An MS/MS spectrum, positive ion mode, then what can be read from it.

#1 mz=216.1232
70.0654(19%) = C4H8N+ / 72.0811(60%) = C4H10N+ / 80.9480(11%) / 84.0809(30%) = C5H10N+ / 128.0704(8%) = C6H10NO2+ (C4H8O2 lost) / 182.1176(13%) / 198.1124(36%) = C10H16NO3+ (H2O lost) / 199.1438(9%) / 200.1280(8%) / 216.1231(100%) = precursor
Ion formula C10H18NO4+; adduct and structure open. Retention time: 15 s.

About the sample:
Organism: Homo sapiens
MS platform: Q Exactive
Sample: time: 16:00 h; extract: 80% methanol; material: saliva
Dataset: SEED - Saliva Dataset
Repository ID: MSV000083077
